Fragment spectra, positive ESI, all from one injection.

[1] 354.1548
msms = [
    (248.0920,100,"C13H14NO4+"),
    (280.1182,81,"C14H18NO5+ loss of C3H6O2"),
    (319.1541,47),
    (220.0970,33,"C12H14NO3+"),
    (337.1648,32),
    (354.1550,28,"C17H24NO7+ precursor"),
    (301.1433,18),
    (322.1292,18,"C16H20NO6+ loss of CH4O"),
    (273.1487,15),
    (337.1276,15,"C17H21O7+ loss of NH3"),
    (319.1177,12,"C17H19O6+ loss of H2O + NH3"),
    (291.1589,12),
    (294.1340,11,"C15H20NO5+ loss of C2H4O2"),
    (262.1077,11,"C14H16NO4+ loss of C3H8O3"),
    (291.1226,9,"C16H19O5+ loss of CH5NO2"),
    (336.1459,8),
    (255.1379,8),
    (259.1330,7,"C16H19O3+ loss of CH5NO4")
]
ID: Composition C17H24NO7+; not identified further. Confidence 0.95. RT 5.8 min.

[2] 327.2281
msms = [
    (198.1490,100,"C11H20NO2+"),
    (170.1541,54,"C10H20NO+"),
    (240.1233,44,"C12H18NO4+ loss of C5H13N"),
    (327.2288,42,"C17H31N2O4+ precursor"),
    (112.0758,18,"C6H10NO+"),
    (222.1127,11),
    (88.1122,10,"C5H14N+"),
    (210.1491,6,"C12H20NO2+"),
    (95.0492,6,"C6H7O+"),
    (85.0649,5,"C5H9O+"),
    (194.1178,5,"C11H16NO2+"),
    (212.1284,5,"C11H18NO3+"),
    (130.0864,5,"C6H12NO2+"),
    (111.0441,4,"C6H7O2+")
]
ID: Composition C17H31N2O4+; not identified further. Confidence 0.99. RT 5.8 min.

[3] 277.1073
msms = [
    (121.0285,100,"C7H5O2+"),
    (217.0862,33,"C13H13O3+ loss of C2H4O2"),
    (259.0967,23,"C15H15O4+ loss of H2O"),
    (231.1018,20,"C14H15O3+ loss of CH2O2"),
    (123.0441,18,"C7H7O2+"),
    (189.0909,16,"C12H13O2+ loss of C3H4O3"),
    (135.0805,12,"C9H11O+"),
    (183.0653,12,"C9H11O4+ loss of C6H6O"),
    (121.0647,8,"C8H9O+"),
    (171.0806,7,"C12H11O+"),
    (213.0912,6,"C14H13O2+ loss of CH2O2 + H2O"),
    (232.1105,5),
    (277.1085,4,"C15H17O5+ precursor"),
    (161.0962,4,"C11H13O+"),
    (204.1152,4)
]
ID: Composition C15H17O5+; not identified further. Confidence 1.00. RT 5.9 min.

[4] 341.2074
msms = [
    (98.0965,100,"C6H12N+"),
    (182.1178,78,"C10H16NO2+"),
    (324.0461,78),
    (309.1813,77,"C16H25N2O4+ loss of CH4O"),
    (100.0394,61,"C4H6NO2+"),
    (296.0509,61),
    (199.1442,28,"C10H19N2O2+"),
    (281.1861,24,"C15H25N2O3+ loss of C2H4O2"),
    (83.0858,24,"C6H11+"),
    (208.1335,23,"C12H18NO2+"),
    (225.1600,20,"C12H21N2O2+"),
    (111.0441,18,"C6H7O2+"),
    (226.1442,18,"C12H20NO3+"),
    (128.0707,18,"C6H10NO2+"),
    (240.1595,16,"C13H22NO3+"),
    (85.0650,15,"C5H9O+"),
    (198.1492,13,"C11H20NO2+"),
    (245.1178,13,"C15H17O3+ loss of C2H12N2O2")
]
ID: Composition C17H29N2O5+; not identified further. Confidence 0.97. RT 5.9 min.

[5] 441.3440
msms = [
    (210.1491,100,"C12H20NO2+"),
    (198.1490,97,"C11H20NO2+"),
    (441.3440,66,"C23H45N4O4+ precursor"),
    (170.1541,48,"C10H20NO+"),
    (424.3175,39,"C23H42N3O4+ loss of NH3"),
    (244.2023,29,"C12H26N3O2+"),
    (182.1542,24,"C11H20NO+"),
    (100.1122,23,"C6H14N+"),
    (297.2540,22,"C17H33N2O2+"),
    (314.2806,21,"C17H36N3O2+"),
    (209.1651,21,"C12H21N2O+"),
    (337.2125,21),
    (227.1757,16,"C12H23N2O2+"),
    (128.0708,15,"C6H10NO2+"),
    (354.2391,14,"C18H32N3O4+ loss of C5H13N"),
    (228.1598,12,"C12H22NO3+"),
    (336.2285,11,"C20H32O4+•"),
    (423.3337,11,"C23H43N4O3+ loss of H2O")
]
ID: Ion C23H45N4O4+, likely [M+H]+ of C23H44N4O4; structure open. Confidence 0.98. RT 5.9 min.

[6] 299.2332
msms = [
    (198.1489,100,"C11H20NO2+"),
    (170.1540,39,"C10H20NO+"),
    (85.0649,27,"C5H9O+"),
    (84.0809,23,"C5H10N+"),
    (212.1282,19,"C11H18NO3+ loss of C5H13N"),
    (184.1334,6,"C10H18NO2+"),
    (88.1122,6,"C5H14N+"),
    (299.2343,5,"C16H31N2O3+ precursor")
]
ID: Ion C16H31N2O3+, likely [M+H]+ of C16H30N2O3; structure open. Confidence 0.92. RT 5.9 min.

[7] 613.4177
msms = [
    (210.1490,100,"C12H20NO2+"),
    (613.4184,35,"C31H57N4O8+ precursor"),
    (182.1541,24,"C11H20NO+"),
    (100.1121,19,"C6H14N+"),
    (337.2123,19,"C18H29N2O4+"),
    (228.1596,17,"C12H22NO3+"),
    (595.4072,14,"C31H55N4O7+ loss of H2O"),
    (209.1650,14,"C12H21N2O+"),
    (128.0707,11,"C6H10NO2+"),
    (242.1753,10,"C13H24NO3+"),
    (369.2386,9,"C19H33N2O5+"),
    (259.2018,7,"C13H27N2O3+"),
    (336.2283,7,"C18H30N3O3+"),
    (111.0441,7,"C6H7O2+"),
    (355.2228,7,"C18H31N2O5+"),
    (227.1755,6,"C12H23N2O2+"),
    (140.0707,5,"C7H10NO2+"),
    (245.1857,4,"C12H25N2O3+")
]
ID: Ion C31H57N4O8+, likely [M+H]+ of C31H56N4O8; structure open. Class: Fatty Acyls. Confidence 0.91. RT 6.0 min.

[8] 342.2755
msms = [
    (198.1489,100,"C11H20NO2+"),
    (128.1070,62,"C7H14NO+"),
    (170.1540,54,"C10H20NO+"),
    (342.2755,53,"C18H36N3O3+ precursor"),
    (255.1704,46,"C13H23N2O3+ loss of C5H13N"),
    (83.0857,22,"C6H11+"),
    (145.1336,12,"C7H17N2O+"),
    (88.1122,9,"C5H14N+"),
    (314.2804,9,"C17H36N3O2+ loss of CO"),
    (324.2646,7,"C18H34N3O2+ loss of H2O"),
    (227.1755,6,"C12H23N2O2+"),
    (100.1121,6,"C6H14N+"),
    (307.1537,5),
    (85.0649,4,"C5H9O+")
]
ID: Ion C18H36N3O3+, likely [M+H]+ of C18H35N3O3; structure open. Confidence 0.89. RT 6.0 min.

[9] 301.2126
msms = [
    (198.1490,100,"C11H20NO2+"),
    (170.1541,61,"C10H20NO+"),
    (182.0813,52),
    (301.2135,19,"C15H29N2O4+ precursor"),
    (214.1076,17,"C10H16NO4+ loss of C5H13N"),
    (88.1122,9,"C5H14N+"),
    (110.0602,8,"C6H8NO+"),
    (269.1862,7,"C14H25N2O3+ loss of CH4O"),
    (85.0650,6,"C5H9O+"),
    (164.0706,5,"C9H10NO2+"),
    (163.0755,4,"C10H11O2+"),
    (191.0705,4),
    (111.0441,4,"C6H7O2+"),
    (87.0442,4,"C4H7O2+"),
    (104.0707,4,"C4H10NO2+"),
    (128.0707,4,"C6H10NO2+")
]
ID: Ion C15H29N2O4+, likely [M+H]+ of C15H28N2O4; structure open. Class: Carboxylic acids and derivatives. Confidence 0.98. RT 6.0 min.

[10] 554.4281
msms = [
    (114.0915,100,"C6H12NO+"),
    (554.4283,97,"C29H56N5O5+ precursor"),
    (198.1489,63,"C11H20NO2+"),
    (210.1490,61,"C12H20NO2+"),
    (357.2865,32,"C18H37N4O3+"),
    (170.1541,27,"C10H20NO+"),
    (314.2806,22,"C17H36N3O2+"),
    (424.3175,21,"C23H42N3O4+"),
    (241.1548,18,"C12H21N2O3+"),
    (209.1652,17,"C12H21N2O+"),
    (100.1122,17,"C6H14N+"),
    (297.2541,14,"C17H33N2O2+"),
    (182.1541,14,"C11H20NO+"),
    (128.0707,11,"C6H10NO2+"),
    (467.3239,11,"C24H43N4O5+ loss of C5H13N"),
    (337.2127,10,"C18H29N2O4+"),
    (224.1288,10,"C12H18NO3+"),
    (519.1865,9)
]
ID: Ion C29H56N5O5+, likely [M+H]+ of C29H55N5O5; structure open. Confidence 0.98. RT 6.1 min.

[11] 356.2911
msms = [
    (198.1488,100,"C11H20NO2+"),
    (142.1227,70,"C8H16NO+"),
    (356.2907,67,"C19H38N3O3+ precursor"),
    (170.1539,54,"C10H20NO+"),
    (269.1860,42,"C14H25N2O3+ loss of C5H13N"),
    (100.1121,25,"C6H14N+"),
    (159.1492,18,"C8H19N2O+"),
    (210.1489,17,"C12H20NO2+"),
    (338.2803,11,"C19H36N3O2+ loss of H2O"),
    (228.1596,9,"C12H22NO3+"),
    (88.1121,9,"C5H14N+"),
    (339.1440,8),
    (321.1332,7),
    (321.1700,6),
    (268.2020,6,"C14H26N3O2+ loss of C5H12O"),
    (293.1386,5),
    (85.0649,4,"C5H9O+")
]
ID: Ion C19H38N3O3+, likely [M+H]+ of C19H37N3O3; structure open. Confidence 0.86. RT 6.1 min.

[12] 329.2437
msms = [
    (114.0914,100,"C6H12NO+"),
    (198.1489,99,"C11H20NO2+"),
    (170.1540,49,"C10H20NO+"),
    (329.2438,33,"C17H33N2O4+ precursor"),
    (88.1122,10,"C5H14N+"),
    (242.1388,10,"C12H20NO4+ loss of C5H13N"),
    (197.1649,5,"C11H21N2O+"),
    (214.1439,4,"C11H20NO3+")
]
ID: Ion C17H33N2O4+, likely [M+H]+ of C17H32N2O4; structure open. Class: Fatty Acyls. Confidence 1.00. RT 6.2 min.
Possible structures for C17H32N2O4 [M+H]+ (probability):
21% CCCCCNC(=O)CCCCC(=O)NCCCCCC(=O)O (in silico)
79% none of these

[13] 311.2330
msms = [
    (294.2065,100,"C17H28NO3+ loss of NH3"),
    (149.1326,65,"C11H17+"),
    (266.2116,41,"C16H28NO2+ loss of CH3NO"),
    (184.1697,29,"C11H22NO+"),
    (167.1431,24,"C11H19O+"),
    (311.2331,20,"C17H31N2O3+ precursor"),
    (93.0699,7,"C7H9+"),
    (128.0706,7,"C6H10NO2+"),
    (107.0855,6,"C8H11+"),
    (81.0701,6,"C6H9+"),
    (97.0648,5,"C6H9O+"),
    (250.2168,5,"C16H28NO+ loss of CH3NO2"),
    (100.0757,5,"C5H10NO+"),
    (111.0441,5,"C6H7O2+"),
    (276.1960,4,"C17H26NO2+ loss of H2O + NH3"),
    (121.1012,4,"C9H13+"),
    (109.1012,4,"C8H13+")
]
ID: Tentative composition C17H31N2O3+. Confidence 0.82. RT 6.2 min.

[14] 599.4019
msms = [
    (210.1491,100,"C12H20NO2+"),
    (182.1178,63,"C10H16NO2+"),
    (599.4028,47,"C30H55N4O8+ precursor"),
    (567.3760,32,"C29H51N4O7+ loss of CH4O"),
    (100.1121,28,"C6H14N+"),
    (309.1813,25,"C16H25N2O4+"),
    (182.1538,23,"C11H20NO+"),
    (214.1440,18,"C11H20NO3+"),
    (100.0394,18,"C4H6NO2+"),
    (242.1754,14,"C13H24NO3+"),
    (369.2390,14,"C19H33N2O5+"),
    (337.2125,14,"C18H29N2O4+"),
    (228.1598,14,"C12H22NO3+"),
    (341.2074,14,"C17H29N2O5+"),
    (209.1651,12,"C12H21N2O+"),
    (128.0707,12,"C6H10NO2+"),
    (259.2020,10,"C13H27N2O3+"),
    (581.3914,9,"C30H53N4O7+ loss of H2O")
]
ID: Tentative composition C30H55N4O8+. Confidence 0.57. RT 6.2 min.

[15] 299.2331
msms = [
    (282.2066,100,"C16H28NO3+ loss of NH3"),
    (155.1432,67,"C10H19O+"),
    (254.2116,43,"C15H28NO2+ loss of CH3NO"),
    (172.1697,32,"C10H22NO+"),
    (299.2336,16,"C16H31N2O3+ precursor"),
    (137.1326,14,"C10H17+"),
    (95.0856,10,"C7H11+"),
    (81.0701,9,"C6H9+"),
    (128.0707,7,"C6H10NO2+"),
    (221.1171,6),
    (111.0441,6,"C6H7O2+"),
    (100.0758,6,"C5H10NO+"),
    (238.2169,5,"C15H28NO+ loss of CH3NO2"),
    (249.1124,4),
    (203.1068,4),
    (161.0964,4,"C11H13O+")
]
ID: Ion C16H31N2O3+, likely [M+H]+ of C16H30N2O3; structure open. Confidence 0.85. RT 6.3 min.

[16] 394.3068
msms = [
    (180.1384,100,"C11H18NO+"),
    (198.1489,94,"C11H20NO2+"),
    (394.3061,73,"C22H40N3O3+ precursor"),
    (110.0601,68,"C6H8NO+"),
    (170.1540,58,"C10H20NO+"),
    (307.2018,43,"C17H27N2O3+ loss of C5H13N"),
    (197.1649,26,"C11H21N2O+"),
    (377.1596,18),
    (359.1488,14),
    (82.0653,11,"C5H8N+"),
    (376.2951,9,"C22H38N3O2+ loss of H2O"),
    (88.1122,9,"C5H14N+"),
    (331.1541,8),
    (313.1432,7),
    (306.2177,7,"C17H28N3O2+ loss of C5H12O"),
    (341.1381,5),
    (359.1866,5),
    (85.0649,5,"C5H9O+")
]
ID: Composition C22H40N3O3+; not identified further. Confidence 0.97. RT 6.3 min.

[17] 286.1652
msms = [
    (144.1020,100,"C7H14NO2+"),
    (130.0864,91,"C6H12NO2+"),
    (254.1388,83,"C13H20NO4+ loss of CH4O"),
    (112.0757,38,"C6H10NO+"),
    (226.1439,17,"C12H20NO3+ loss of C2H4O2"),
    (212.1283,15,"C11H18NO3+ loss of C3H6O2"),
    (111.0441,15,"C6H7O2+"),
    (286.1647,15,"C14H24NO5+ precursor"),
    (115.0754,11,"C6H11O2+"),
    (269.1378,10,"C14H21O5+ loss of NH3"),
    (251.1274,10,"C14H19O4+ loss of H2O + NH3"),
    (129.0547,7,"C6H9O3+"),
    (143.0704,7,"C7H11O3+"),
    (180.1013,6,"C10H14NO2+"),
    (84.0809,6,"C5H10N+"),
    (191.1066,6,"C12H15O2+ loss of C2H9NO3"),
    (161.0813,6,"C7H13O4+"),
    (223.1330,5,"C13H19O3+ loss of CH5NO2")
]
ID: Composition C14H24NO5+; not identified further. Confidence 0.91. RT 6.3 min.

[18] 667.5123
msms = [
    (210.1490,100,"C12H20NO2+"),
    (667.5123,74,"C35H67N6O6+ precursor"),
    (198.1489,47,"C11H20NO2+"),
    (209.1650,30,"C12H21N2O+"),
    (100.1121,25,"C6H14N+"),
    (170.1541,22,"C10H20NO+"),
    (182.1541,21,"C11H20NO+"),
    (337.2123,16,"C18H29N2O4+"),
    (470.3705,16,"C24H48N5O4+"),
    (650.4858,15,"C35H64N5O6+ loss of NH3"),
    (336.2285,14,"C18H30N3O3+"),
    (297.2538,14,"C17H33N2O2+"),
    (314.2805,14,"C17H36N3O2+"),
    (228.1597,13,"C12H22NO3+"),
    (227.1755,13,"C12H23N2O2+"),
    (128.0707,13,"C6H10NO2+"),
    (424.3174,13,"C23H42N3O4+"),
    (649.5020,11,"C35H65N6O5+ loss of H2O")
]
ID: Ion C35H67N6O6+, likely [M+H]+ of C35H66N6O6; structure open. Confidence 0.96. RT 6.3 min.

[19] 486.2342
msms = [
    (99.0442,100,"C5H7O2+"),
    (451.2076,87),
    (373.1653,74,"C21H25O6+"),
    (433.1871,71,"C23H29O8+ loss of 2 H2O + NH3"),
    (419.1768,68),
    (401.1628,61),
    (391.1384,59,"C20H23O8+ loss of C3H13NO2"),
    (405.1537,56,"C21H25O8+ loss of C2H11NO2"),
    (355.1545,55,"C21H23O5+"),
    (341.1389,53,"C20H21O5+"),
    (373.1273,52,"C20H21O7+"),
    (451.1422,52),
    (387.1824,51),
    (405.1927,51),
    (327.1594,50,"C20H23O4+"),
    (359.1494,50,"C20H23O6+"),
    (299.1282,49),
    (391.1764,49,"C21H27O7+ loss of C2H9NO3")
]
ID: Ion C23H36NO10+, likely [M+NH4]+ of C23H32O10; structure open. Confidence 0.92. RT 6.3 min.

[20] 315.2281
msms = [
    (198.1489,100,"C11H20NO2+"),
    (170.1540,59,"C10H20NO+"),
    (178.0863,41),
    (86.0602,34,"C4H8NO+"),
    (228.1233,27,"C11H18NO4+ loss of C5H13N"),
    (315.2308,27,"C16H31N2O4+ precursor"),
    (150.0914,20,"C9H12NO+"),
    (101.0597,18,"C5H9O2+"),
    (196.0970,12),
    (88.1122,9,"C5H14N+"),
    (152.1071,7,"C9H14NO+"),
    (85.0650,5,"C5H9O+")
]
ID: Ion C16H31N2O4+, likely [M+H]+ of C16H30N2O4; structure open. Class: Carboxylic acids and derivatives. Confidence 0.99. RT 6.4 min.

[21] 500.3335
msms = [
    (196.1333,100,"C11H18NO2+"),
    (500.3349,65,"C25H46N3O7+ precursor"),
    (114.0914,58,"C6H12NO+"),
    (323.1968,40,"C17H27N2O4+"),
    (224.1284,40,"C12H18NO3+"),
    (256.1546,38,"C13H22NO4+"),
    (129.0910,38,"C7H13O2+"),
    (228.1597,38,"C12H22NO3+"),
    (210.1490,36,"C12H20NO2+"),
    (468.3074,35,"C24H42N3O6+ loss of CH4O"),
    (96.0808,33,"C6H10N+"),
    (114.0551,29,"C5H8NO2+"),
    (206.1177,27,"C12H16NO2+"),
    (355.2234,22,"C18H31N2O5+"),
    (245.1862,19,"C12H25N2O3+"),
    (100.1122,17,"C6H14N+"),
    (465.1672,11),
    (168.1385,11,"C10H18NO+")
]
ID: Ion C25H46N3O7+, likely [M+H]+ of C25H45N3O7; structure open. Confidence 0.95. RT 6.4 min.

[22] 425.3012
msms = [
    (407.2909,100,"C23H39N2O4+ loss of H2O"),
    (389.2802,47,"C23H37N2O3+ loss of 2 H2O"),
    (280.2274,24,"C17H30NO2+"),
    (425.3040,16,"C23H41N2O5+ precursor"),
    (263.2007,10,"C17H27O2+"),
    (371.2693,9,"C23H35N2O2+ loss of 3 H2O"),
    (252.2324,9,"C16H30NO+"),
    (139.1118,7,"C9H15O+"),
    (262.2167,6,"C17H28NO+"),
    (361.2850,6,"C22H37N2O2+ loss of CH2O2 + H2O"),
    (128.1070,6,"C7H14NO+")
]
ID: Ion C23H41N2O5+, likely [M+H]+ of C23H40N2O5; structure open. Confidence 0.86. RT 6.4 min.

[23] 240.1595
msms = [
    (98.0965,100,"C6H12N+"),
    (240.1595,57,"C13H22NO3+ precursor"),
    (222.1489,11,"C13H20NO2+ loss of H2O"),
    (194.1541,7,"C12H20NO+ loss of CH2O2"),
    (212.1647,7,"C12H22NO2+ loss of CO"),
    (208.1334,4,"C12H18NO2+ loss of CH4O")
]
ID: Composition C13H22NO3+; not identified further. Confidence 1.00. RT 6.4 min.

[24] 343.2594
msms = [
    (226.1440,100,"C12H20NO3+"),
    (243.1706,63,"C12H23N2O3+"),
    (198.1490,23,"C11H20NO2+"),
    (98.0965,22,"C6H12N+"),
    (225.1602,6,"C12H21N2O2+"),
    (116.1071,6,"C6H14NO+"),
    (128.0707,5,"C6H10NO2+")
]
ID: Tentative composition C18H35N2O4+. Confidence 0.85. RT 6.4 min.

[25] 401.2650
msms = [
    (210.1491,100,"C12H20NO2+"),
    (369.2406,38),
    (100.1122,31,"C6H14N+"),
    (242.1755,29,"C13H24NO3+"),
    (182.1542,24,"C11H20NO+"),
    (337.2125,21,"C18H29N2O4+ loss of C2H8O2"),
    (228.1602,14,"C12H22NO3+"),
    (224.1287,13,"C12H18NO3+"),
    (259.2022,12,"C13H27N2O3+"),
    (111.0443,12,"C6H7O2+"),
    (128.0708,11,"C6H10NO2+"),
    (114.0915,10,"C6H12NO+"),
    (366.1632,8),
    (227.1757,7,"C12H23N2O2+"),
    (256.1555,6),
    (135.0806,6,"C9H11O+"),
    (384.1741,5),
    (352.1459,5)
]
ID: Ion C20H37N2O6+, likely [M+H]+ of C20H36N2O6; structure open. Class: Fatty Acyls. Confidence 0.97. RT 6.5 min.
Possible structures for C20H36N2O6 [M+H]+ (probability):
24% COC(=O)CCCCC(=O)NCCCCCCNC(=O)CCCCC(=O)OC
3% O=C(O)CCCCCC(=O)NCCCCCCNC(=O)CCCCCC(=O)O
73% none of these

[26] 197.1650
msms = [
    (88.1122,100,"C5H14N+"),
    (197.1649,18,"C11H21N2O+ precursor"),
    (82.0653,16,"C5H8N+"),
    (110.0601,7,"C6H8NO+ loss of C5H13N")
]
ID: Composition C11H21N2O+; not identified further. Confidence 1.00. RT 6.5 min.

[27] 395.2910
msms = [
    (377.2802,100,"C22H37N2O3+ loss of H2O"),
    (128.1071,56,"C7H14NO+"),
    (395.2909,48,"C22H39N2O4+ precursor"),
    (250.2168,22,"C16H28NO+"),
    (359.2695,17,"C22H35N2O2+ loss of 2 H2O"),
    (233.1903,14,"C16H25O+"),
    (268.2273,14,"C16H30NO2+"),
    (163.1119,11,"C11H15O+"),
    (107.0856,8,"C8H11+"),
    (232.2063,6,"C16H26N+"),
    (93.0700,6,"C7H9+"),
    (121.1012,5,"C9H13+"),
    (145.1013,4,"C11H13+"),
    (95.0491,4,"C6H7O+"),
    (215.1797,4,"C16H23+")
]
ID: Composition C22H39N2O4+; not identified further. Confidence 1.00. RT 6.6 min.

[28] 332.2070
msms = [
    (121.0649,100,"C8H9O+"),
    (89.0598,49,"C4H9O2+"),
    (165.0912,45,"C10H13O2+"),
    (315.1805,34,"C16H27O6+ loss of NH3"),
    (133.0860,32,"C6H13O3+"),
    (209.1172,21),
    (93.0700,18,"C7H9+"),
    (283.1177,16),
    (237.1121,14,"C13H17O4+ loss of C3H13NO2"),
    (205.0861,14),
    (315.1440,13),
    (265.1071,13),
    (297.1335,12),
    (255.1227,10,"C13H19O5+ loss of C3H11NO"),
    (147.0804,9,"C10H11O+"),
    (223.0967,9),
    (269.1386,9,"C14H21O5+ loss of C2H9NO"),
    (177.0911,8,"C11H13O2+")
]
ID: Ion C16H30NO6+, likely [M+NH4]+ of C16H26O6; structure open. Confidence 0.99. RT 6.6 min.
Possible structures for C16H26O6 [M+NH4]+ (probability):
44% 2-[2-[2-[2-(2-phenoxyethoxy)ethoxy]ethoxy]ethoxy]ethanol, OCCOCCOCCOCCOCCOc1ccccc1
3% 2,5,8,11,14,17-hexaoxabicyclo[16.4.0]docosa-19,21-diene, C1=CC2OCCOCCOCCOCCOCCOC2C=C1
53% none of these

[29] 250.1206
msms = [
    (218.0945,100,"C10H17ClNO2+ loss of CH4O"),
    (190.0994,61,"C9H17ClNO+ loss of C2H4O2"),
    (101.0598,16,"C5H9O2+"),
    (129.0547,14,"C6H9O3+"),
    (250.1202,5,"C11H21ClNO3+ precursor"),
    (122.0732,5,"C5H13ClN+"),
    (114.0550,4,"C5H8NO2+")
]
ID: Ion C11H21ClNO3+, likely [M+H]+ of C11H20ClNO3; structure open. Class: Fatty Acyls. Confidence 0.97. RT 6.6 min.

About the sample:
Source given for the study: environmental samples
Acquired on: Q Exactive
Preparation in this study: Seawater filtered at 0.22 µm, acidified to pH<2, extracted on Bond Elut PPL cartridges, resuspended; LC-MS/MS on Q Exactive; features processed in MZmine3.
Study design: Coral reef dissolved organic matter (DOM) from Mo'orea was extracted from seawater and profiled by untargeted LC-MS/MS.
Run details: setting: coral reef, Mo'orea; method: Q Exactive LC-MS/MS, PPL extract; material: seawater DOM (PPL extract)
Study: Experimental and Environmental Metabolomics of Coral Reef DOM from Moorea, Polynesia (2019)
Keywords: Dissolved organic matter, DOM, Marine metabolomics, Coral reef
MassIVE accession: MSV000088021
